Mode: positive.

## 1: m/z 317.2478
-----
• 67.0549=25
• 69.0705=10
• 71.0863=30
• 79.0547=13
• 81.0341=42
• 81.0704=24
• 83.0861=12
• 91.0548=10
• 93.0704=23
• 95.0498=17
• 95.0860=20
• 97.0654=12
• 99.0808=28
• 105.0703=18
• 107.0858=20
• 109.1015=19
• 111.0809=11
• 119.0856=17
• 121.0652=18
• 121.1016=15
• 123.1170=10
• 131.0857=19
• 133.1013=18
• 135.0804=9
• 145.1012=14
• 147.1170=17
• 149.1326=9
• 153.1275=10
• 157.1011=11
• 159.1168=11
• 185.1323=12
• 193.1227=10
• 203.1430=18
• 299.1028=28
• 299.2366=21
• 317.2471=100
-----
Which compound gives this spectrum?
Ion formula C21H33O2+; adduct and structure open. (p = 0.99). Elutes at 3.9 min.
Possible structures for C21H32O2 [M+H]+ (probability): CCCCCC(=O)C=CC=CCCCCCCCc1ccco1 (in silico) 11% | none of these 89%
Annotated peaks: 67.0549 C5H7+ | 69.0705 C5H9+ | 71.0863 C5H11+ | 79.0547 C6H7+ | 81.0341 C5H5O+ | 81.0704 C6H9+ | 83.0861 C6H11+ | 91.0548 C7H7+ | 93.0704 C7H9+ | 95.0498 C6H7O+ | 95.0860 C7H11+ | 97.0654 C6H9O+ | 99.0808 C6H11O+ | 105.0703 C8H9+ | 107.0858 C8H11+ | 109.1015 C8H13+ | 111.0809 C7H11O+ | 119.0856 C9H11+ | 121.0652 C8H9O+ | 121.1016 C9H13+ | 123.1170 C9H15+ | 131.0857 C10H11+ | 133.1013 C10H13+ | 135.0804 C9H11O+ | 145.1012 C11H13+ | 147.1170 C11H15+ | 149.1326 C11H17+ | 153.1275 C10H17O+ | 157.1011 C12H13+ | 159.1168 C12H15+ | 185.1323 C14H17+ | 193.1227 C12H17O2+ | 203.1430 C14H19O+ | 299.2366 C21H31O+ | 317.2471 precursor

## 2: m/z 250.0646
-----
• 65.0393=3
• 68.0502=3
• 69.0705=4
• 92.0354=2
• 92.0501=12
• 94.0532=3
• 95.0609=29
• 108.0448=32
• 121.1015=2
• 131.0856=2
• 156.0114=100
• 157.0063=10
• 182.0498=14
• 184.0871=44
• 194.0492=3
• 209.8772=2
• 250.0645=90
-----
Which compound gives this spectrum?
C11H11N3O2S, seen as [M+H]+. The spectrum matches Sulfapyridine, c1cccnc1NS(=O)(=O)c1ccc(N)cc1 (MSI level 2). Compound class: Benzenoids / Benzene and substituted derivatives. Elutes at 3.8 min.
Annotated peaks: 65.0393 C5H5+ | 92.0501 C6H6N+ (piece *c1ccc(N)cc1) | 95.0609 C5H7N2+ (piece *Nc1ccccn1) | 108.0448 C6H6NO+ | 156.0114 C6H6NO2S+ (piece *S(=O)(=O)c1ccc(N)cc1) | 157.0063 C5H5N2O2S+ (piece *S(=O)(=O)Nc1ccccn1) | 184.0871 C11H10N3+ | 250.0645 precursor

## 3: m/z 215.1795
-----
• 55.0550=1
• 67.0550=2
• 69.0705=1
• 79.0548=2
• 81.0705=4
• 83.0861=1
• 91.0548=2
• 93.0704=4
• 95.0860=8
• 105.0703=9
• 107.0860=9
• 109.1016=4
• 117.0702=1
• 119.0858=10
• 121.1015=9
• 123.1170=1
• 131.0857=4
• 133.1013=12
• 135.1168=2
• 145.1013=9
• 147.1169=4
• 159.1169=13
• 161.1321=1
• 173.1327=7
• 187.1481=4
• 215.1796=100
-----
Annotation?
Ion formula C16H23+; adduct and structure open. Possibly formed in the source. (p = 1.00). Elutes at 4.9 min.
Annotated peaks: 55.0550 C4H7+ | 67.0550 C5H7+ | 69.0705 C5H9+ | 79.0548 C6H7+ | 81.0705 C6H9+ | 83.0861 C6H11+ | 91.0548 C7H7+ | 93.0704 C7H9+ | 95.0860 C7H11+ | 105.0703 C8H9+ | 107.0860 C8H11+ | 109.1016 C8H13+ | 117.0702 C9H9+ | 119.0858 C9H11+ | 121.1015 C9H13+ | 123.1170 C9H15+ | 131.0857 C10H11+ | 133.1013 C10H13+ | 135.1168 C10H15+ | 145.1013 C11H13+ | 147.1169 C11H15+ | 159.1169 C12H15+ | 161.1321 C12H17+ | 173.1327 C13H17+ | 187.1481 C14H19+ | 215.1796 precursor

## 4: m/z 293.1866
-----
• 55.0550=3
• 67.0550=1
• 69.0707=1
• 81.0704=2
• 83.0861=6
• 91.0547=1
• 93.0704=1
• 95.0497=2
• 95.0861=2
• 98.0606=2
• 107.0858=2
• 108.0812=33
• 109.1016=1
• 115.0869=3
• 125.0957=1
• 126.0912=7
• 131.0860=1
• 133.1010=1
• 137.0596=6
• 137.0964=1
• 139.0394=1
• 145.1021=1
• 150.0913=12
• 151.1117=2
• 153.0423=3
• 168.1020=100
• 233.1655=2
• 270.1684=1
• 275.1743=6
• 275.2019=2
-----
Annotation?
Ion formula C16H25N2O3+; adduct and structure open. (p = 0.98). Elutes at 3.6 min.
Annotated peaks: 83.0861 C6H11+ | 108.0812 C7H10N+ | 126.0912 C7H12NO+ | 137.0596 C8H9O2+ | 150.0913 C9H12NO+ | 168.1020 C9H14NO2+

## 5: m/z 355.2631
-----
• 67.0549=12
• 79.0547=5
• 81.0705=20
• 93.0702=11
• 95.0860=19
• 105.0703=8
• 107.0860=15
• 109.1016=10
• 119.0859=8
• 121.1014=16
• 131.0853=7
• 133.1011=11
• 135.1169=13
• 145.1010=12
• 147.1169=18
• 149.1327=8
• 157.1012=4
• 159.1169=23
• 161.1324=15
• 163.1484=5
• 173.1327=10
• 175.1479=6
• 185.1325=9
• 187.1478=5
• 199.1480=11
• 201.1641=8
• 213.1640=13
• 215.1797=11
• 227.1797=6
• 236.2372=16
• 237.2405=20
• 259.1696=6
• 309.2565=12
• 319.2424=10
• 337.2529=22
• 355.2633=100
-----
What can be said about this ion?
Ion formula C24H35O2+; adduct and structure open. Class: Steroids and steroid derivatives. (p = 1.00). Elutes at 4.4 min.
Annotated peaks: 67.0549 C5H7+ | 79.0547 C6H7+ | 81.0705 C6H9+ | 93.0702 C7H9+ | 95.0860 C7H11+ | 105.0703 C8H9+ | 107.0860 C8H11+ | 109.1016 C8H13+ | 119.0859 C9H11+ | 121.1014 C9H13+ | 131.0853 C10H11+ | 133.1011 C10H13+ | 135.1169 C10H15+ | 145.1010 C11H13+ | 147.1169 C11H15+ | 149.1327 C11H17+ | 157.1012 C12H13+ | 159.1169 C12H15+ | 161.1324 C12H17+ | 163.1484 C12H19+ | 173.1327 C13H17+ | 175.1479 C13H19+ | 185.1325 C14H17+ | 187.1478 C14H19+ | 199.1480 C15H19+ | 201.1641 C15H21+ | 213.1640 C16H21+ | 215.1797 C16H23+ | 227.1797 C17H23+ | 259.1696 C17H23O2+ | 319.2424 C24H31+ | 337.2529 C24H33O+ | 355.2633 precursor

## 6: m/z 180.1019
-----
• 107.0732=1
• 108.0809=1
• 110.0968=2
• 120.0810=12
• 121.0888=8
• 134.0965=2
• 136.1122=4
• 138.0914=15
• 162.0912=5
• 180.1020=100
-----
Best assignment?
Ion formula C10H14NO2+; adduct and structure open. (p = 0.99). Elutes at 4.2 min.
Annotated peaks: 110.0968 C7H12N+ | 120.0810 C8H10N+ | 121.0888 C8H11N+• | 134.0965 C9H12N+ | 136.1122 C9H14N+ | 138.0914 C8H12NO+ | 162.0912 C10H12NO+ | 180.1020 precursor

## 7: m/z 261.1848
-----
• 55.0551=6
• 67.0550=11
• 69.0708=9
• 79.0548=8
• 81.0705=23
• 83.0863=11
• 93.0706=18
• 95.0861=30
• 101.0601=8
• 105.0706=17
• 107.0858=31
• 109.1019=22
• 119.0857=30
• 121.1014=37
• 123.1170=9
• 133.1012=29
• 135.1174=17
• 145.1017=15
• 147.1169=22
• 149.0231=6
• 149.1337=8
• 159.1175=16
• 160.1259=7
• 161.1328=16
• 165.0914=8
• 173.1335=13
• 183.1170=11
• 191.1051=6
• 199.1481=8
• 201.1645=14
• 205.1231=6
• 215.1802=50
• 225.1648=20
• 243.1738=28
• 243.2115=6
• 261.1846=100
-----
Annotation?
Ion formula C17H25O2+; adduct and structure open. (p = 1.00). Elutes at 4.6 min.
Annotated peaks: 55.0551 C4H7+ | 67.0550 C5H7+ | 69.0708 C5H9+ | 79.0548 C6H7+ | 81.0705 C6H9+ | 83.0863 C6H11+ | 93.0706 C7H9+ | 95.0861 C7H11+ | 101.0601 C5H9O2+ | 105.0706 C8H9+ | 107.0858 C8H11+ | 109.1019 C8H13+ | 119.0857 C9H11+ | 121.1014 C9H13+ | 123.1170 C9H15+ | 133.1012 C10H13+ | 135.1174 C10H15+ | 145.1017 C11H13+ | 147.1169 C11H15+ | 149.1337 C11H17+ | 159.1175 C12H15+ | 161.1328 C12H17+ | 165.0914 C10H13O2+ | 173.1335 C13H17+ | 183.1170 C14H15+ | 199.1481 C15H19+ | 201.1645 C15H21+ | 205.1231 C13H17O2+ | 215.1802 C16H23+ | 225.1648 C17H21+ | 243.1738 C17H23O+ | 261.1846 precursor

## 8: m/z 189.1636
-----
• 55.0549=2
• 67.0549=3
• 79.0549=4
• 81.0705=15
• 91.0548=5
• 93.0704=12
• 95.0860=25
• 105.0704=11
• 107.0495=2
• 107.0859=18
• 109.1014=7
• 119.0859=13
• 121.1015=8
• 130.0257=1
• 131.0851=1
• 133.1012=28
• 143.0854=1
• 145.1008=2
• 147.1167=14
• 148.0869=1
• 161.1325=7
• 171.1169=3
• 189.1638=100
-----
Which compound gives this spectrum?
Ion formula C14H21+; adduct and structure open. (p = 1.00). Elutes at 4.9 min.
Annotated peaks: 55.0549 C4H7+ | 67.0549 C5H7+ | 79.0549 C6H7+ | 81.0705 C6H9+ | 91.0548 C7H7+ | 93.0704 C7H9+ | 95.0860 C7H11+ | 105.0704 C8H9+ | 107.0859 C8H11+ | 109.1014 C8H13+ | 119.0859 C9H11+ | 121.1015 C9H13+ | 131.0851 C10H11+ | 133.1012 C10H13+ | 145.1008 C11H13+ | 147.1167 C11H15+ | 161.1325 C12H17+ | 189.1638 precursor

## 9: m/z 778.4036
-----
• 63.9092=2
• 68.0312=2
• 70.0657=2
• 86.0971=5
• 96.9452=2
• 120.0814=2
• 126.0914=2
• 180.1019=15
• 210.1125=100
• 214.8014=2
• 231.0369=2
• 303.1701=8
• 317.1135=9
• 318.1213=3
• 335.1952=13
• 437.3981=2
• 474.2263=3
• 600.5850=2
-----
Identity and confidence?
Not annotated. Elutes at 3.5 min.

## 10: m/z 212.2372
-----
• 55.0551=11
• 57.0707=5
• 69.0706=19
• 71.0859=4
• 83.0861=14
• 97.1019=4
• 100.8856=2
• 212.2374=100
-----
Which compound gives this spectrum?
Ion formula C14H30N+; adduct and structure open. (p = 1.00). Elutes at 4.5 min.
Annotated peaks: 55.0551 C4H7+ | 57.0707 C4H9+ | 69.0706 C5H9+ | 71.0859 C5H11+ | 83.0861 C6H11+ | 97.1019 C7H13+ | 212.2374 precursor

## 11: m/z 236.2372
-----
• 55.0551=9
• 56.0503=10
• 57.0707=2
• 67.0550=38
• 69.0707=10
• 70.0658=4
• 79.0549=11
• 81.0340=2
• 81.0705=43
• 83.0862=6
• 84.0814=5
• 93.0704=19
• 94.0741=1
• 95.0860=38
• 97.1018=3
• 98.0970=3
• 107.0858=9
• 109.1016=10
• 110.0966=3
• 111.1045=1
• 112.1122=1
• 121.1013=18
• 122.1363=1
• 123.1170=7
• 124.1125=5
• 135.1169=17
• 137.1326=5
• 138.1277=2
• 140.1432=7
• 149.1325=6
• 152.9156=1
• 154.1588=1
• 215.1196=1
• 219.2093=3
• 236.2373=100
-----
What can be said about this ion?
Ion formula C16H30N+; adduct and structure open. (p = 0.99). Elutes at 4.4 min.
Annotated peaks: 55.0551 C4H7+ | 56.0503 C3H6N+ | 57.0707 C4H9+ | 67.0550 C5H7+ | 69.0707 C5H9+ | 70.0658 C4H8N+ | 79.0549 C6H7+ | 81.0705 C6H9+ | 83.0862 C6H11+ | 84.0814 C5H10N+ | 93.0704 C7H9+ | 95.0860 C7H11+ | 97.1018 C7H13+ | 98.0970 C6H12N+ | 107.0858 C8H11+ | 109.1016 C8H13+ | 110.0966 C7H12N+ | 121.1013 C9H13+ | 123.1170 C9H15+ | 124.1125 C8H14N+ | 135.1169 C10H15+ | 137.1326 C10H17+ | 140.1432 C9H18N+ | 149.1325 C11H17+ | 236.2373 precursor

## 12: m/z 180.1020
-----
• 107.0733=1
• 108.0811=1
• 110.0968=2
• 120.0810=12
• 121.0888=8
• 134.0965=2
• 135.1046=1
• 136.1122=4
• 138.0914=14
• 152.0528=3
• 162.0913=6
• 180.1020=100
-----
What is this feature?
Ion formula C10H14NO2+; adduct and structure open. (p = 0.99). Elutes at 3.9 min.
Annotated peaks: 108.0811 C7H10N+ | 110.0968 C7H12N+ | 120.0810 C8H10N+ | 121.0888 C8H11N+• | 134.0965 C9H12N+ | 136.1122 C9H14N+ | 138.0914 C8H12NO+ | 162.0913 C10H12NO+ | 180.1020 precursor

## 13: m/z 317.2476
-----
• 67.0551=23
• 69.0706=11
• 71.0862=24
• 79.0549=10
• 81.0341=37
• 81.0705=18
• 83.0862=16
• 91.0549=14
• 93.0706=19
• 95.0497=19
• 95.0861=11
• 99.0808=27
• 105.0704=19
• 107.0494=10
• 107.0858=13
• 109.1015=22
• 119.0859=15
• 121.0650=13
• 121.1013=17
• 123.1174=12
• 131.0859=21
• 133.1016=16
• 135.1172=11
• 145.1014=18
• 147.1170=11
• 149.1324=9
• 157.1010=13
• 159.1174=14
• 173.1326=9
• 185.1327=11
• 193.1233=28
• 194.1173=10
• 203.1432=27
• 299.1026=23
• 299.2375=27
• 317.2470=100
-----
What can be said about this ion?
Ion formula C21H33O2+; adduct and structure open. (p = 0.99). Elutes at 4.2 min.
Annotated peaks: 67.0551 C5H7+ | 69.0706 C5H9+ | 71.0862 C5H11+ | 79.0549 C6H7+ | 81.0341 C5H5O+ | 81.0705 C6H9+ | 83.0862 C6H11+ | 91.0549 C7H7+ | 93.0706 C7H9+ | 95.0497 C6H7O+ | 95.0861 C7H11+ | 99.0808 C6H11O+ | 105.0704 C8H9+ | 107.0494 C7H7O+ | 107.0858 C8H11+ | 109.1015 C8H13+ | 119.0859 C9H11+ | 121.0650 C8H9O+ | 121.1013 C9H13+ | 123.1174 C9H15+ | 131.0859 C10H11+ | 133.1016 C10H13+ | 135.1172 C10H15+ | 145.1014 C11H13+ | 147.1170 C11H15+ | 149.1324 C11H17+ | 157.1010 C12H13+ | 159.1174 C12H15+ | 173.1326 C13H17+ | 185.1327 C14H17+ | 193.1233 C12H17O2+ | 203.1432 C14H19O+ | 299.2375 C21H31O+ | 317.2470 precursor

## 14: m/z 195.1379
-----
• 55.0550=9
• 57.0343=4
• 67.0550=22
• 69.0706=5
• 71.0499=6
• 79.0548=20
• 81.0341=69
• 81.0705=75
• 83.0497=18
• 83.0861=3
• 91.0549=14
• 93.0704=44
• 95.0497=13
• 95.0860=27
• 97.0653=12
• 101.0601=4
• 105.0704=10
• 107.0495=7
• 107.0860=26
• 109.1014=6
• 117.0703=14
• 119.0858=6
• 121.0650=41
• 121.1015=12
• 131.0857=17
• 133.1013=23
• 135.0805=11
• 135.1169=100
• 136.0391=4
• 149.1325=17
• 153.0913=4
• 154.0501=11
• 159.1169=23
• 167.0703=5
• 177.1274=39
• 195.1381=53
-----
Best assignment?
Ion formula C12H19O2+; adduct and structure open. (p = 1.00). Elutes at 4.9 min.
Annotated peaks: 55.0550 C4H7+ | 67.0550 C5H7+ | 69.0706 C5H9+ | 71.0499 C4H7O+ | 79.0548 C6H7+ | 81.0341 C5H5O+ | 81.0705 C6H9+ | 83.0497 C5H7O+ | 91.0549 C7H7+ | 93.0704 C7H9+ | 95.0497 C6H7O+ | 95.0860 C7H11+ | 97.0653 C6H9O+ | 101.0601 C5H9O2+ | 105.0704 C8H9+ | 107.0495 C7H7O+ | 107.0860 C8H11+ | 109.1014 C8H13+ | 117.0703 C9H9+ | 119.0858 C9H11+ | 121.0650 C8H9O+ | 121.1015 C9H13+ | 131.0857 C10H11+ | 133.1013 C10H13+ | 135.0805 C9H11O+ | 135.1169 C10H15+ | 149.1325 C11H17+ | 159.1169 C12H15+ | 177.1274 C12H17O+ | 195.1381 precursor

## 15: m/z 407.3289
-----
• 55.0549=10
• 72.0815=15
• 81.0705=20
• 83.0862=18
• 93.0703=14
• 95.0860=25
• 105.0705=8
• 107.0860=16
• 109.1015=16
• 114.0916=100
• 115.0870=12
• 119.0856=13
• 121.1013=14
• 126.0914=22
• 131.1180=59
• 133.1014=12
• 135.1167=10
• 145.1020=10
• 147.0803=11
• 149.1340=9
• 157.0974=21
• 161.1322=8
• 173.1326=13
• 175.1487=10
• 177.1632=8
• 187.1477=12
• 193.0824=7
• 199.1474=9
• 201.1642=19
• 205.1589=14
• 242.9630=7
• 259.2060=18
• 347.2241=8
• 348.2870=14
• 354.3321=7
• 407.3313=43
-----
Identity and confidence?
Ion formula C24H43N2O3+; adduct and structure open. (p = 0.92). Elutes at 4.5 min.
Annotated peaks: 55.0549 C4H7+ | 72.0815 C4H10N+ | 81.0705 C6H9+ | 83.0862 C6H11+ | 93.0703 C7H9+ | 95.0860 C7H11+ | 105.0705 C8H9+ | 107.0860 C8H11+ | 109.1015 C8H13+ | 114.0916 C6H12NO+ | 115.0870 C5H11N2O+ | 119.0856 C9H11+ | 121.1013 C9H13+ | 126.0914 C7H12NO+ | 131.1180 C6H15N2O+ | 133.1014 C10H13+ | 135.1167 C10H15+ | 145.1020 C11H13+ | 147.0803 C10H11O+ | 157.0974 C7H13N2O2+ | 161.1322 C12H17+ | 173.1326 C13H17+ | 175.1487 C13H19+ | 177.1632 C13H21+ | 187.1477 C14H19+ | 201.1642 C15H21+ | 205.1589 C14H21O+ | 259.2060 C18H27O+ | 407.3313 precursor

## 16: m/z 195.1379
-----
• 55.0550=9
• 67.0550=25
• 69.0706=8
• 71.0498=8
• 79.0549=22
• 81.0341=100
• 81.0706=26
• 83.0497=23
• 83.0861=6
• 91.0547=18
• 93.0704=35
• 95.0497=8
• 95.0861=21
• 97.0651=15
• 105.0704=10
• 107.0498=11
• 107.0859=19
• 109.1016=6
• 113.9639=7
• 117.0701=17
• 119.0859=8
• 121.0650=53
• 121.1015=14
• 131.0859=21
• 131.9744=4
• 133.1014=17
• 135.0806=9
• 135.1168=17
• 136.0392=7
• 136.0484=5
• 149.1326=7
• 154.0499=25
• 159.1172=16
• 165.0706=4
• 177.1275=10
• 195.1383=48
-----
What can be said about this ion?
Ion formula C12H19O2+; adduct and structure open. (p = 1.00). Elutes at 4.5 min.
Annotated peaks: 55.0550 C4H7+ | 67.0550 C5H7+ | 69.0706 C5H9+ | 71.0498 C4H7O+ | 79.0549 C6H7+ | 81.0341 C5H5O+ | 81.0706 C6H9+ | 83.0497 C5H7O+ | 83.0861 C6H11+ | 91.0547 C7H7+ | 93.0704 C7H9+ | 95.0497 C6H7O+ | 95.0861 C7H11+ | 97.0651 C6H9O+ | 105.0704 C8H9+ | 107.0498 C7H7O+ | 107.0859 C8H11+ | 109.1016 C8H13+ | 117.0701 C9H9+ | 119.0859 C9H11+ | 121.0650 C8H9O+ | 121.1015 C9H13+ | 131.0859 C10H11+ | 133.1014 C10H13+ | 135.0806 C9H11O+ | 135.1168 C10H15+ | 149.1326 C11H17+ | 159.1172 C12H15+ | 177.1275 C12H17O+ | 195.1383 precursor

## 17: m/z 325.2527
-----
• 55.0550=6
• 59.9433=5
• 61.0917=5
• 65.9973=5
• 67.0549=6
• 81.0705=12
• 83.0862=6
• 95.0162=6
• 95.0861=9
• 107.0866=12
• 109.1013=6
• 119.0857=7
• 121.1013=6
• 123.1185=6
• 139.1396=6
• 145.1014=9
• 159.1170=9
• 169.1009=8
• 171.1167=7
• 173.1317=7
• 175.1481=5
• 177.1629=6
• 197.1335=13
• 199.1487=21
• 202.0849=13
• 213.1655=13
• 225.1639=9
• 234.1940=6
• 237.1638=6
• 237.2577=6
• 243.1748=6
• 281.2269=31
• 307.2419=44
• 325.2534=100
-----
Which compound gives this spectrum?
Ion formula C23H33O+; adduct and structure open. (p = 0.96). Elutes at 4.4 min.
Annotated peaks: 55.0550 C4H7+ | 67.0549 C5H7+ | 81.0705 C6H9+ | 83.0862 C6H11+ | 95.0861 C7H11+ | 107.0866 C8H11+ | 109.1013 C8H13+ | 119.0857 C9H11+ | 121.1013 C9H13+ | 145.1014 C11H13+ | 159.1170 C12H15+ | 169.1009 C13H13+ | 171.1167 C13H15+ | 175.1481 C13H19+ | 197.1335 C15H17+ | 199.1487 C15H19+ | 225.1639 C17H21+ | 237.1638 C18H21+ | 243.1748 C17H23O+ | 281.2269 C21H29+ | 307.2419 C23H31+ | 325.2534 precursor

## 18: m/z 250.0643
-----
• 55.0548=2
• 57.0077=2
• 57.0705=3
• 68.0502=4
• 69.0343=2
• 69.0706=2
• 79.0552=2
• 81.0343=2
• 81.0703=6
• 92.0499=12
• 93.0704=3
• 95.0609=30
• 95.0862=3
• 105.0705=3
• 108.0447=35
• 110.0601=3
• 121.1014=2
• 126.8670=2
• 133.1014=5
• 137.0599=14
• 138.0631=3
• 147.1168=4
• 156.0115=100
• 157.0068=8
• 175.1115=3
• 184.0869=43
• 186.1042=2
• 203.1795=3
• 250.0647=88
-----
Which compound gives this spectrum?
[M+H]+ of Sulfapyridine (C11H11N3O2S); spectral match. Nc1ccc(S(=O)(=O)Nc2ccccn2)cc1. Belongs to Benzenoids / Benzene and substituted derivatives. Elutes at 4.3 min.
Annotated peaks: 92.0499 C6H6N+ (piece *c1ccc(N)cc1) | 95.0609 C5H7N2+ (piece *Nc1ccccn1) | 108.0447 C6H6NO+ | 156.0115 C6H6NO2S+ (piece *S(=O)(=O)c1ccc(N)cc1) | 157.0068 C5H5N2O2S+ (piece *S(=O)(=O)Nc1ccccn1) | 184.0869 C11H10N3+ | 250.0647 precursor

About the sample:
Species: Homo sapiens
Mass spectrometer: Q Exactive
Time: visit T3
Material: feces
Clinical group: rheumatoid arthritis
Method: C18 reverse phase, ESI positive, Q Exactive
Extract: methanol-water (1:1)
Treatment: anti-inflammatory diet
Dataset: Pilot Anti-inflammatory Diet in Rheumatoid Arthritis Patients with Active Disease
